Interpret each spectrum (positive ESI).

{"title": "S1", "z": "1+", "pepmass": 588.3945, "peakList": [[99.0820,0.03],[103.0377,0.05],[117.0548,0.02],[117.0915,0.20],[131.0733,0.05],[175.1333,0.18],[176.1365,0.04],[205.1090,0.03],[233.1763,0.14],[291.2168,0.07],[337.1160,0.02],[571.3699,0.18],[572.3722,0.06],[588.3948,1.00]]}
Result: The ion is C27H58NO12+. (p = 0.98). Retention time: 4.4 min.
Peaks:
588.3948 = C27H58NO12+ precursor
571.3699 = C27H55O12+ (loss of NH3)
291.2168 = C15H31O5+
233.1763 = C12H25O4+
205.1090 = C12H15NO2+•
117.0915 = C6H13O2+
117.0548 = C5H9O3+
103.0377 = C4H7O3+

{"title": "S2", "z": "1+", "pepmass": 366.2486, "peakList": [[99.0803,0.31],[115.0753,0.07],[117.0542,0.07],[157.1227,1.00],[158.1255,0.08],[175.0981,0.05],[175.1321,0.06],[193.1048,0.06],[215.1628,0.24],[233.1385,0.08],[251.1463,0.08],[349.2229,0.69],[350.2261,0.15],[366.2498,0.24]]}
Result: Ion C17H36NO7+, likely [M+NH4]+ of C17H32O7; structure open. (p = 0.96). Retention time: 4.5 min.
Peaks:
366.2498 = C17H36NO7+ precursor
349.2229 = C17H33O7+ (loss of NH3)
233.1385 = C11H21O5+ (loss of C6H15NO2)
215.1628 = C12H23O3+ (loss of C5H13NO4)
157.1227 = C9H17O2+
117.0542 = C5H9O3+
115.0753 = C6H11O2+
99.0803 = C6H11O+

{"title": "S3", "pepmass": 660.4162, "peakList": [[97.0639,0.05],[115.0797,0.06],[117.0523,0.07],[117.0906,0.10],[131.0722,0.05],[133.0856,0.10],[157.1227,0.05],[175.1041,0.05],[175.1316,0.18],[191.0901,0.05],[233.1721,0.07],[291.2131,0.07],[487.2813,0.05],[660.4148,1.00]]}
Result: No annotation. Retention time: 4.5 min.

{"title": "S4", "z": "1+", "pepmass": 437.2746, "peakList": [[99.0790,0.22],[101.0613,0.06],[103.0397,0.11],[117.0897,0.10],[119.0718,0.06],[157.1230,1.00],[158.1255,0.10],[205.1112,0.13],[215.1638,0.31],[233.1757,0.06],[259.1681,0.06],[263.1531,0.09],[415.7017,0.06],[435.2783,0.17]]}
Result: The ion is C21H41O9+. This ion alone may not settle the call. (p = 0.94). Retention time: 4.6 min.
Peaks:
233.1757 = C12H25O4+
215.1638 = C12H23O3+
157.1230 = C9H17O2+
117.0897 = C6H13O2+
103.0397 = C4H7O3+

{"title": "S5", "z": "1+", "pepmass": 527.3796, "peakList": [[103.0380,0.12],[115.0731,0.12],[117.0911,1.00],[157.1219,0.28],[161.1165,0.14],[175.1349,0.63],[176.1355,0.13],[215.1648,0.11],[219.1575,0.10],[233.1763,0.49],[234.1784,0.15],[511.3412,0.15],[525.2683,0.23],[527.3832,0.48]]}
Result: Ion C26H55O10+, likely [M+H]+ of C26H54O10; structure open. (p = 0.93). Retention time: 4.6 min.
Peaks:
527.3832 = C26H55O10+ precursor
233.1763 = C12H25O4+
219.1575 = C11H23O4+
215.1648 = C12H23O3+
161.1165 = C8H17O3+
157.1219 = C9H17O2+
117.0911 = C6H13O2+
103.0380 = C4H7O3+

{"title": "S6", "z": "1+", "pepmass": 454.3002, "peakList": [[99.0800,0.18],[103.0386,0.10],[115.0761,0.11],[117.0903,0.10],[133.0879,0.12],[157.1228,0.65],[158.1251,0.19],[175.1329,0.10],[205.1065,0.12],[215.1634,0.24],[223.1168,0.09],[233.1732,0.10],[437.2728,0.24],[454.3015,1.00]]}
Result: Ion C21H44NO9+, likely [M+NH4]+ of C21H40O9; structure open. (p = 0.94). Retention time: 4.6 min.
Peaks:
454.3015 = C21H44NO9+ precursor
437.2728 = C21H41O9+ (loss of NH3)
233.1732 = C12H25O4+
223.1168 = C9H19O6+
215.1634 = C12H23O3+
205.1065 = C9H17O5+
157.1228 = C9H17O2+
117.0903 = C6H13O2+
115.0761 = C6H11O2+
103.0386 = C4H7O3+
99.0800 = C6H11O+

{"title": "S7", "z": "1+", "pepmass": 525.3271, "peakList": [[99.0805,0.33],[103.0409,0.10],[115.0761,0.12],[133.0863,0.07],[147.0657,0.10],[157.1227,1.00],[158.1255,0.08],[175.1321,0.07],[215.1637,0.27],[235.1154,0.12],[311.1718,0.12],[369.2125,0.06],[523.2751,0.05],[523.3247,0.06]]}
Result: Ion C25H49O11+, likely [M+H]+ of C25H48O11; structure open. (p = 0.94). Retention time: 4.7 min.
Peaks:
369.2125 = C16H33O9+ (loss of C9H16O2)
311.1718 = C13H27O8+
215.1637 = C12H23O3+
157.1227 = C9H17O2+
147.0657 = C6H11O4+
133.0863 = C6H13O3+
115.0761 = C6H11O2+
99.0805 = C6H11O+

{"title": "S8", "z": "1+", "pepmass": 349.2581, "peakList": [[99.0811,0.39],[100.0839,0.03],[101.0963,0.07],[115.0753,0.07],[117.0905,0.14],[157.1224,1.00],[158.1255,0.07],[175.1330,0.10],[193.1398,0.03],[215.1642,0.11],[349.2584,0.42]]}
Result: The ion is C18H37O6+. (p = 0.95). Retention time: 4.7 min.
Peaks:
349.2584 = C18H37O6+ precursor
215.1642 = C12H23O3+ (loss of C6H14O3)
157.1224 = C9H17O2+ (loss of C9H20O4)
117.0905 = C6H13O2+
115.0753 = C6H11O2+
101.0963 = C6H13O+
99.0811 = C6H11O+

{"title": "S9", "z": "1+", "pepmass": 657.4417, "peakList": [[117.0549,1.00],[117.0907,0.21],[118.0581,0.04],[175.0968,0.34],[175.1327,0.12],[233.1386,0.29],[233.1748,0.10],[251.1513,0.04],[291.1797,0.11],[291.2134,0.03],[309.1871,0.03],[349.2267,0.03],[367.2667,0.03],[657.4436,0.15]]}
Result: The ion is C32H65O13+. (p = 0.99). Retention time: 5.3 min.
Peaks:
657.4436 = C32H65O13+ precursor
291.1797 = C14H27O6+
233.1748 = C12H25O4+
233.1386 = C11H21O5+
175.0968 = C8H15O4+
117.0907 = C6H13O2+
117.0549 = C5H9O3+

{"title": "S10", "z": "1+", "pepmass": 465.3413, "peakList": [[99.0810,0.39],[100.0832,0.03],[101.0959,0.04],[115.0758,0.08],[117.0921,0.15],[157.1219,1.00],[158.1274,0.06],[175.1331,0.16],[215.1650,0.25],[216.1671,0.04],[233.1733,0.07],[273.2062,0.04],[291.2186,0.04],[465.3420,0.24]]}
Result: Ion C24H49O8+, likely [M+H]+ of C24H48O8; structure open. (p = 0.90). Retention time: 5.5 min.
Ranked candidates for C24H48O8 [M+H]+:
C=CCOCC(C)OCC(C)OCC(C)OCC(C)OCC(C)OCC(C)OCC(C)O (in silico) (0.16)
CCC(C)(C)C(=O)OCC(C)OCC(C)OCC(C)OCC(C)OCC(C)OCC(C)O (0.03)
not listed (0.81)
Peaks:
465.3420 = C24H49O8+ precursor
233.1733 = C12H25O4+
215.1650 = C12H23O3+
157.1219 = C9H17O2+
117.0921 = C6H13O2+
115.0758 = C6H11O2+
99.0810 = C6H11O+

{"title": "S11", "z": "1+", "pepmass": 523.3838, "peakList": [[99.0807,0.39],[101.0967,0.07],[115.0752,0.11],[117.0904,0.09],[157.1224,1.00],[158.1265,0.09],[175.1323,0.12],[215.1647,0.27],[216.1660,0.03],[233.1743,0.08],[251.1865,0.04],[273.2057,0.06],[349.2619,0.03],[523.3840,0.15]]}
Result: The ion is C27H55O9+. Likely class: Organooxygen compounds. (p = 1.00). Retention time: 5.8 min.
Peaks:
523.3840 = C27H55O9+ precursor
273.2057 = C15H29O4+
233.1743 = C12H25O4+
215.1647 = C12H23O3+
157.1224 = C9H17O2+
117.0904 = C6H13O2+
115.0752 = C6H11O2+
101.0967 = C6H13O+
99.0807 = C6H11O+

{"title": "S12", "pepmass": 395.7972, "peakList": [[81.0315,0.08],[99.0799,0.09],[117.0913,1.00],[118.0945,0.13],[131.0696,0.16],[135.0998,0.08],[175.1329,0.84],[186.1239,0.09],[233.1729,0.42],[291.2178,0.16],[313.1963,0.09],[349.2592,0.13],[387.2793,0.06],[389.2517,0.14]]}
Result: Not annotated. Retention time: 6.1 min.

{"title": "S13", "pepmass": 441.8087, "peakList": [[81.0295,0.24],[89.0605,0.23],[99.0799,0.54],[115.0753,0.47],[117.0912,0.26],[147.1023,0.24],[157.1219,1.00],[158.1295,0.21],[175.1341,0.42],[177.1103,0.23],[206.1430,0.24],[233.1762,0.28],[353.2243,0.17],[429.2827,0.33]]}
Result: Not annotated. Retention time: 6.9 min.

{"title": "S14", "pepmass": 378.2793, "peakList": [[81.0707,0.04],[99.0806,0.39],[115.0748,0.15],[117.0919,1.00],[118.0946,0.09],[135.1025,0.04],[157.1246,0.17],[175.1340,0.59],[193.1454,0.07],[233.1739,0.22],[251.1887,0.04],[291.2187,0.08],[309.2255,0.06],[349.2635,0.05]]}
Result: Unassigned. Retention time: 7.0 min.

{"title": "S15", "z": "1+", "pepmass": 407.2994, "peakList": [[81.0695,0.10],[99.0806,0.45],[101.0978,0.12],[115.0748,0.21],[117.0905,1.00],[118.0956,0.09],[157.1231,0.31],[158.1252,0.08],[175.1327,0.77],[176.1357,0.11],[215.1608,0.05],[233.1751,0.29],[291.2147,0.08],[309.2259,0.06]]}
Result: The ion is C21H43O7+. Likely class: Organooxygen compounds. (p = 0.99). Retention time: 7.2 min.
Ranked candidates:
PPG (7), CC(O)COC(C)COC(C)COC(C)COC(C)COC(C)COC(C)CO as [M+H-H2O]+ (0.07)
C=CCOCC(C)OCC(C)OCC(C)OCC(C)OCC(C)OCC(C)O as [M+H]+ (0.03)
not listed (0.90)
Peaks:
309.2259 = C15H33O6+ (loss of C6H10O)
291.2147 = C15H31O5+ (loss of C6H12O2)
233.1751 = C12H25O4+ (loss of C9H18O3)
157.1231 = C9H17O2+
117.0905 = C6H13O2+
115.0748 = C6H11O2+
99.0806 = C6H11O+
81.0695 = C6H9+

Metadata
MS platform: maXis
Run type: blank
Data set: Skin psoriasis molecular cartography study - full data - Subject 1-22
Keywords: Skin, Psoriasis
